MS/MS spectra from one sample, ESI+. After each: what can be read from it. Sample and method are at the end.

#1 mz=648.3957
strong (>30%): 97.101 [C7H13+] 125.096 [C8H13O+] 203.128 [C10H19O4+] 227.128 [C12H19O4+] 429.249 [C22H37O8+] 443.265 [C23H39O8+] 613.360 [C32H53O11+]
medium (5-30%): 81.070 [C6H9+] 83.086 [C6H11+] 107.086 [C8H11+] 111.081 [C7H11O+] 135.080 [C9H11O+] 153.091 [C9H13O2+] 157.122 [C9H17O2+] 171.102 [C9H15O3+] 185.117 [C10H17O3+] 189.112 [C9H17O4+] 259.155 [C13H23O5+] 397.222 [C21H33O7+] 411.240 599.343 [C31H51O11+]
weak (<5%): 79.055 [C6H7+]
Call: Ion C32H58NO12+, likely [M+NH4]+ of C32H54O12; structure open. Retention time: 10.4 min.

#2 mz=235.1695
strong (>30%): 179.107 [C11H15O2+] 235.169 [precursor]
medium (5-30%): 91.890 93.069 [C7H9+] 95.086 [C7H11+] 98.969 101.060 [C5H9O2+] 105.070 [C8H9+] 121.065 [C8H9O+] 124.088 133.102 [C10H13+] 137.096 [C9H13O+] 161.097 [C11H13O+] 177.090 177.128 [C12H17O+] 179.071 189.095 207.175 [C14H23O+] 217.195 218.114
Call: The ion is C15H23O2+. Retention time: 10.6 min.
Ranked candidates for C15H22O2 [M+H]+: Petasol, C=C(C)C1CC2(C)C(=CC1=O)CCC(O)C2C (0.31); Acremeremophilane G, C=C(C)C1CC2(C)C(=CC1=O)CC(O)CC2C (0.15); other (0.54)

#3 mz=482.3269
strong (>30%): 89.060 447.290 [C30H39O3+]
medium (5-30%): 85.101 [C6H13+] 105.070 [C8H9+] 123.081 [C8H11O+] 133.086 177.112 197.133 [C15H17+] 213.128 [C15H17O+] 215.143 [C15H19O+] 227.144 [C16H19O+] 233.154 [C15H21O2+] 255.175 [C18H23O+] 283.176 337.217 [C23H29O2+] 429.282 465.379
weak (<5%): 87.044 [C4H7O2+] 95.086 [C7H11+] 245.154 [C16H21O2+] 299.237 [C21H31O+] 319.207 [C23H27O+]
Call: Ion C30H44NO4+, likely [M+NH4]+ of C30H40O4; structure open. Retention time: 10.7 min.

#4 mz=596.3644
strong (>30%): 109.029 [C6H5O2+] 127.039 [C6H7O3+]
medium (5-30%): 81.034 [C5H5O+] 81.070 [C6H9+] 85.101 [C6H13+] 95.086 [C7H11+] 99.044 [C5H7O2+] 103.039 [C4H7O3+] 109.101 [C8H13+] 123.117 [C9H15+] 169.050 [C8H9O4+] 183.175 [C12H23O+] 187.060 [C8H11O5+] 211.206 [C14H27O+] 229.071 [C10H13O6+] 257.102 [C12H17O6+] 397.259 457.280
weak (<5%): 83.086 [C6H11+] 97.101 [C7H13+] 145.050 369.227
Call: Ion C28H54NO12+, likely [M+NH4]+ of C28H50O12; structure open. Class: Saccharolipids. Retention time: 10.3 min.
Ranked candidates for C28H50O12 [M+NH4]+: Ustilipid F3, CCCCCCCCCCCCCC(=O)OC1C(OC(C)=O)C(CO)OC(OCC(O)C(O)CO)C1OC(C)=O (0.07); CCCCCCCCCCCCCC(=O)OC1C(O)C(COC(C)=O)OC(OCC(O)C(O)CO)C1OC(C)=O (in silico) (0.03); other (0.90)

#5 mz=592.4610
strong (>30%): 89.060 124.007 [C2H6NO3S+] 334.241 [C17H36NO3S+] 352.252 [C17H38NO4S+]
medium (5-30%): 81.070 [C6H9+] 83.086 [C6H11+] 85.101 [C6H13+] 90.977 95.085 [C7H11+] 109.101 [C8H13+] 133.086 177.112 252.268 [C17H34N+] 315.030 315.074 315.110 315.170 495.389 556.438 574.447
weak (<5%): 120.893 320.225 [C16H34NO3S+]
Call: Ion C32H66NO6S+, likely [M+H]+ of C32H65NO6S; structure open. Class: Fatty Acyls. Retention time: 13.1 min.
Ranked candidates for C32H65NO6S [M+H]+: CC(C)CCCCCCCCCCCC(O)C(CS(=O)(=O)O)NC(=O)C(O)CCCCCCCCCCC(C)C (0.23); CCCCCCCCCCCCCCC(O)C(CS(=O)(=O)O)NC(=O)C(O)CCCCCCCCCCCCC (0.03); other (0.74)

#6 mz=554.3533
strong (>30%): 81.034 [C5H5O+] 187.060 [C8H11O5+] 211.206 [C14H27O+] 397.259
medium (5-30%): 81.070 [C6H9+] 85.029 [C4H5O2+] 85.101 [C6H13+] 95.086 [C7H11+] 97.029 [C5H5O2+] 97.101 [C7H13+] 99.044 [C5H7O2+] 109.029 [C6H5O2+] 109.101 [C8H13+] 111.117 [C8H15+] 123.117 [C9H15+] 127.039 [C6H7O3+] 137.133 [C10H17+] 355.249 415.269
weak (<5%): 83.086 [C6H11+] 193.195 315.254
Call: Ion C26H52NO11+, likely [M+NH4]+ of C26H48O11; structure open. Retention time: 10.2 min.

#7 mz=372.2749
strong (>30%): 81.070 [C6H9+] 95.086 [C7H11+] 121.102 [C9H13+] 201.031 202.035 255.174 [C18H23O+] 273.185 [C18H25O2+] 277.216 [C18H29O2+] 287.201 [C19H27O2+] 291.197 [C18H27O3+] 305.212 [C19H29O3+] 323.223
medium (5-30%): 93.070 [C7H9+] 107.086 [C8H11+] 109.101 [C8H13+] 133.101 [C10H13+] 135.117 [C10H15+] 145.101 [C11H13+] 162.076 [C6H12NO4+] 171.118 [C13H15+] 175.112 [C12H15O+] 237.164
Call: The ion is C20H38NO5+. Retention time: 10.5 min.

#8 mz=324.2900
strong (>30%): 81.070 [C6H9+] 95.086 [C7H11+] 109.101 [C8H13+] 307.263 [C20H35O2+]
medium (5-30%): 83.086 [C6H11+] 85.101 [C6H13+] 93.070 [C7H9+] 97.101 [C7H13+] 107.086 [C8H11+] 113.096 [C7H13O+] 121.101 [C9H13+] 123.117 [C9H15+] 133.101 [C10H13+] 137.133 [C10H17+] 149.023 150.027 161.133 [C12H17+] 175.148 [C13H19+] 179.143 [C12H19O+] 264.142 289.253 [C20H33O+] 324.291 [precursor]
Call: The ion is C20H38NO2+. Retention time: 10.5 min.

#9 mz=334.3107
strong (>30%): 81.070 [C6H9+] 95.086 [C7H11+] 109.101 [C8H13+] 121.101 [C9H13+] 123.117 [C9H15+] 317.285 [C22H37O+] 334.306
medium (5-30%): 83.086 [C6H11+] 89.060 93.070 [C7H9+] 97.065 [C6H9O+] 97.101 [C7H13+] 107.086 [C8H11+] 119.086 [C9H11+] 133.101 [C10H13+] 135.117 [C10H15+] 137.133 [C10H17+] 149.132 [C11H17+] 151.097 159.117 [C12H15+] 243.160 299.274 [C22H35+]
Call: The ion is C22H40NO+. Retention time: 10.5 min.

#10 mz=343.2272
strong (>30%): 203.143 [C14H19O+] 215.144 [C15H19O+] 233.154 [C15H21O2+] 325.217 [C22H29O2+] 343.227 [precursor]
medium (5-30%): 81.070 [C6H9+] 95.086 [C7H11+] 105.034 [C7H5O+] 107.085 [C8H11+] 111.080 [C7H11O+] 119.086 [C9H11+] 123.081 [C8H11O+] 131.086 [C10H11+] 139.003 157.014 163.076 [C10H11O2+] 187.148 [C14H19+] 197.133 [C15H17+] 227.143 [C16H19O+] 240.233 307.206 [C22H27O+] 313.217 [C21H29O2+]
Call: The ion is C22H31O3+. Retention time: 10.7 min.

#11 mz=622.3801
strong (>30%): 81.034 [C5H5O+] 109.029 [C6H5O2+] 127.039 [C6H7O3+] 229.071 [C10H13O6+] 237.222 [C16H29O+]
medium (5-30%): 81.070 [C6H9+] 83.086 [C6H11+] 95.086 [C7H11+] 97.028 [C5H5O2+] 97.101 [C7H13+] 109.101 [C8H13+] 121.101 [C9H13+] 123.117 [C9H15+] 135.117 [C10H15+] 139.039 [C7H7O3+] 149.132 [C11H17+] 169.050 [C8H9O4+] 219.211 [C16H27+] 311.127 345.243 363.254 423.274
Call: Ion C30H56NO12+, likely [M+NH4]+ of C30H52O12; structure open. Class: Saccharolipids. Retention time: 10.5 min.

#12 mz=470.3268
strong (>30%): 233.154 [C15H21O2+] 435.290 [C29H39O3+]
medium (5-30%): 111.081 [C7H11O+] 123.080 [C8H11O+] 215.144 [C15H19O+] 417.281
weak (<5%): 81.070 [C6H9+] 95.086 133.101 137.096 159.117 185.133 197.132 201.127 203.143 [C14H19O+] 209.133 221.154 227.143 307.206 [C22H27O+] 325.216 337.217 399.270
Call: Ion C29H44NO4+, likely [M+NH4]+ of C29H40O4; structure open. Retention time: 10.6 min.

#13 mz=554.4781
strong (>30%): 90.055 [C3H8NO2+] 312.254 [C18H34NO3+]
medium (5-30%): 76.040 [C2H6NO2+] 81.070 [C6H9+] 83.086 [C6H11+] 95.086 [C7H11+] 109.102 [C8H13+] 121.102 [C9H13+] 135.117 [C10H15+] 252.232 [C16H30NO+] 330.264 [C18H36NO4+]
weak (<5%): 85.101 93.070 97.101 [C7H13+] 111.117 123.117 [C9H15+] 137.133 149.133 [C11H17+] 205.196 223.206 280.227 326.269
Call: The ion is C33H64NO5+. Class: Carboxylic acids and derivatives. Retention time: 12.2 min.

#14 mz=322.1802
strong (>30%): 278.191 [C20H24N+] 304.170 [C21H22NO+]
medium (5-30%): 85.102 [C6H13+] 89.060 95.086 [C7H11+] 133.086 151.097 271.136 286.159 [C21H20N+] 305.247 322.180 [precursor]
weak (<5%): 81.070 [C6H9+] 93.070 [C7H9+] 107.085 109.102 [C8H13+] 119.086 [C9H11+] 121.101 145.101 173.133 263.168 281.259 305.273
Call: Ion C21H24NO2+, likely [M+H]+ of C21H23NO2; structure open. Retention time: 10.4 min.

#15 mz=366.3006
strong (>30%): 81.070 [C6H9+] 95.086 [C7H11+] 331.264 [C22H35O2+] 349.274 [C22H37O3+]
medium (5-30%): 83.086 [C6H11+] 93.070 [C7H9+] 97.101 [C7H13+] 105.070 [C8H9+] 107.086 [C8H11+] 109.101 [C8H13+] 119.086 [C9H11+] 121.101 [C9H13+] 131.086 [C10H11+] 133.102 [C10H13+] 135.117 [C10H15+] 145.101 [C11H13+] 147.117 [C11H15+] 173.132 [C13H17+] 303.268 [C21H35O+] 313.254 [C22H33O+] 348.290 [C22H38NO2+] 366.299 [precursor]
Call: The ion is C22H40NO3+. Retention time: 10.7 min.

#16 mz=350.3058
strong (>30%): 81.070 [C6H9+] 93.070 [C7H9+] 95.086 [C7H11+] 107.086 [C8H11+] 109.101 [C8H13+] 121.101 [C9H13+] 133.101 [C10H13+] 135.117 [C10H15+] 149.132 [C11H17+] 227.200 [C14H27O2+] 315.270 333.279 [C22H37O2+]
medium (5-30%): 79.054 [C6H7+] 83.086 [C6H11+] 91.054 [C7H7+] 105.070 [C8H9+] 119.086 [C9H11+] 131.086 [C10H11+] 147.117 [C11H15+] 161.133 [C12H17+] 175.148 [C13H19+] 350.306 [precursor]
Call: The ion is C22H40NO2+. Retention time: 10.6 min.

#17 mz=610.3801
strong (>30%): 81.034 [C5H5O+] 109.029 [C6H5O2+] 127.039 [C6H7O3+] 243.087 [C11H15O6+]
medium (5-30%): 81.070 [C6H9+] 95.086 [C7H11+] 97.029 [C5H5O2+] 97.101 [C7H13+] 109.101 [C8H13+] 111.117 [C8H15+] 123.117 [C9H15+] 183.065 [C9H11O4+] 211.206 [C14H27O+] 397.259 411.274 471.293
weak (<5%): 83.086 [C6H11+] 85.101 [C6H13+] 137.133 [C10H17+] 215.144 [C15H19O+] 229.071 557.367
Call: Ion C29H56NO12+, likely [M+NH4]+ of C29H52O12; structure open. Class: Saccharolipids. Retention time: 10.6 min.

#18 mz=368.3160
strong (>30%): 333.279 [C22H37O2+] 350.306 [C22H40NO2+] 351.290 [C22H39O3+]
medium (5-30%): 81.070 [C6H9+] 85.101 [C6H13+] 93.070 [C7H9+] 95.086 [C7H11+] 107.086 [C8H11+] 121.101 [C9H13+] 165.128 [C11H17O+] 263.201
weak (<5%): 83.086 95.049 [C6H7O+] 109.101 [C8H13+] 113.096 119.086 133.101 135.117 147.117 221.190 [C15H25O+] 279.193 293.117
Call: The ion is C22H42NO3+. Retention time: 10.4 min.

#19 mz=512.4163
strong (>30%): 89.060 [C4H9O2+] 133.086 [C6H13O3+]
medium (5-30%): 85.101 [C6H13+] 90.977 177.113 [C8H17O4+] 226.952 257.249 [C16H33O2+] 308.890 327.202 [C14H31O8+] 357.147 444.207 471.235 495.389 [C26H55O8+]
weak (<5%): 87.044 [C4H7O2+] 91.892 99.117 117.091 158.964 301.276 372.348 382.257 430.324
Call: Ion C26H58NO8+, likely [M+NH4]+ of C26H54O8; structure open. Class: Organooxygen compounds. Retention time: 13.0 min.
Ranked candidates for C26H54O8 [M+NH4]+: Dodecylheptaglycol, CCCCCCCCCCCCOCCOCCOCCOCCOCCOCCOCCO (0.30); other (0.70)

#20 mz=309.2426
strong (>30%): 93.070 [C7H9+] 107.086 [C8H11+] 277.216 [C18H29O2+]
medium (5-30%): 79.054 [C6H7+] 81.034 [C5H5O+] 81.070 [C6H9+] 91.055 [C7H7+] 95.049 [C6H7O+] 95.085 [C7H11+] 97.101 [C7H13+] 105.070 [C8H9+] 109.102 [C8H13+] 121.101 [C9H13+] 123.117 [C9H15+] 125.096 [C8H13O+] 135.117 [C10H15+] 147.116 [C11H15+] 149.133 [C11H17+] 151.112 [C10H15O+] 161.133 [C12H17+] 163.148 [C12H19+] 203.128
Call: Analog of FA 18:3;O; mass difference +14.0157, +CH2. That gives C19H32O3 ([M+H]+). The link is tentative. Retention time: 10.9 min.

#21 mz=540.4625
strong (>30%): 90.055 [C3H8NO2+]
medium (5-30%): 81.070 [C6H9+] 83.086 [C6H11+] 97.101 [C7H13+] 121.101 [C9H13+] 135.117 [C10H15+] 298.238 [C17H32NO3+] 312.254 [C18H34NO3+] 326.269 [C19H36NO3+] 330.265 [C18H36NO4+]
weak (<5%): 93.070 95.086 107.086 [C8H11+] 109.101 111.117 123.117 149.133 209.190 [C14H25O+] 223.206 252.233 316.249 [C17H34NO4+] 344.280 [C19H38NO4+]
Call: The ion is C32H62NO5+. Class: Carboxylic acids and derivatives. Retention time: 11.7 min.

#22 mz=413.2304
strong (>30%): 138.979 [C2H4O5P+] 156.990 [C2H6O6P+] 213.052 [C6H14O6P+] 313.142 [C12H26O7P+] 413.227 [precursor]
medium (5-30%): 81.070 [C6H9+] 83.086 [C6H11+] 93.070 [C7H9+] 95.086 [C7H11+] 98.984 [H4O4P+] 101.096 [C6H13O+] 107.086 [C8H11+] 109.101 [C8H13+] 121.101 [C9H13+] 123.080 [C8H11O+] 123.117 [C9H15+] 125.000 [C2H6O4P+] 157.102 [C12H13+] 183.005 [C4H8O6P+] 333.279 350.306 351.290
Call: Ion C18H38O8P+, likely [M+H]+ of C18H37O8P; structure open. Retention time: 10.3 min.
Ranked candidates for C18H37O8P [M+H]+: CCCCOCCOP(=O)(OCCOCCCC)OCC(=O)OCCCC (in silico) (0.17); other (0.83)

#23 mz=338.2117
strong (>30%): 294.222 [C21H28N+] 320.201 [C22H26NO+] 338.212 [precursor]
medium (5-30%): 187.148 [C14H19+] 292.206 [C21H26N+] 302.191 [C22H24N+]
weak (<5%): 95.086 105.069 109.102 134.060 145.101 159.081 201.091 232.110 238.159 246.128 250.123 264.177 279.199 287.166 289.178 310.217
Call: The ion is C22H28NO2+. Retention time: 10.6 min.

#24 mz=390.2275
strong (>30%): 355.191 [C22H27O4+] 373.201 [C22H29O5+]
medium (5-30%): 93.070 [C7H9+] 95.086 [C7H11+] 123.081 [C8H11O+] 175.112 [C12H15O+] 197.073 267.175 [C19H23O+] 281.189 283.110 285.184 [C19H25O2+] 309.185 [C21H25O2+] 313.180 [C20H25O3+] 327.196 [C21H27O3+] 341.174 [C21H25O4+] 345.206 [C21H29O4+] 355.228 373.239
weak (<5%): 81.070 [C6H9+] 171.117 [C13H15+] 209.133 [C16H17+] 327.232
Call: Ion C22H32NO5+, likely [M+NH4]+ of C22H28O5; structure open. Retention time: 10.2 min.

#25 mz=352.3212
strong (>30%): 81.070 [C6H9+] 89.060 95.086 [C7H11+] 109.101 [C8H13+] 195.123 335.296 [C22H39O2+]
medium (5-30%): 83.086 [C6H11+] 85.101 [C6H13+] 93.070 [C7H9+] 97.101 [C7H13+] 107.086 [C8H11+] 117.055 121.101 [C9H13+] 123.117 [C9H15+] 133.086 135.117 [C10H15+] 137.132 [C10H17+] 149.133 [C11H17+] 173.133 [C13H17+] 317.211 317.284 [C22H37O+] 352.324 [precursor]
Call: Ion C22H42NO2+, likely [M+NH4]+ of C22H38O2; structure open. Retention time: 10.2 min.

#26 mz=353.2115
strong (>30%): 81.070 [C6H9+] 83.049 [C5H7O+] 95.086 [C7H11+] 121.065 [C8H9O+] 123.080 [C8H11O+] 225.128 [C16H17O+] 243.138 [C16H19O2+] 312.131 335.201 [C23H27O2+] 353.210 [precursor]
medium (5-30%): 93.070 [C7H9+] 107.086 [C8H11+] 109.101 [C8H13+] 121.101 [C9H13+] 123.117 [C9H15+] 125.060 [C7H9O2+] 135.080 [C9H11O+] 147.081 [C10H11O+] 197.133 [C15H17+] 215.143 [C15H19O+] 223.112 [C16H15O+] 336.299
Call: The ion is C23H29O3+. Retention time: 10.6 min.

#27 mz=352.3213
strong (>30%): 81.070 [C6H9+] 95.086 [C7H11+] 109.101 [C8H13+] 121.101 [C9H13+] 123.117 [C9H15+] 135.117 [C10H15+] 299.274 [C22H35+] 317.284 [C22H37O+] 335.294
medium (5-30%): 79.054 [C6H7+] 83.086 [C6H11+] 93.070 [C7H9+] 97.101 [C7H13+] 107.086 [C8H11+] 131.086 [C10H11+] 137.133 [C10H17+] 145.101 [C11H13+] 149.132 [C11H17+] 159.117 [C12H15+] 173.133 [C13H17+] 187.148 [C14H19+] 334.311 [C22H40NO+]
Call: The ion is C22H42NO2+. Retention time: 11.1 min.

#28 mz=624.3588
strong (>30%): 109.029 [C6H5O2+] 127.039 [C6H7O3+]
medium (5-30%): 81.034 [C5H5O+] 95.086 [C7H11+] 97.028 [C5H5O2+] 169.050 [C8H9O4+] 183.174 [C12H23O+]
weak (<5%): 81.070 83.086 85.101 109.101 [C8H13+] 123.117 139.039 [C7H7O3+] 183.065 211.060 225.076 485.274
Call: Ion C29H54NO13+, likely [M+NH4]+ of C29H50O13; structure open. Retention time: 10.4 min.

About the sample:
Source given for the study: Ocean Environmental Samples
Mass spectrometer: Q Exactive
Method: Q Exactive LC-MS
Project: 220420 PlumesBlooms EnvMetabOrbi
Keywords: Ocean
Repository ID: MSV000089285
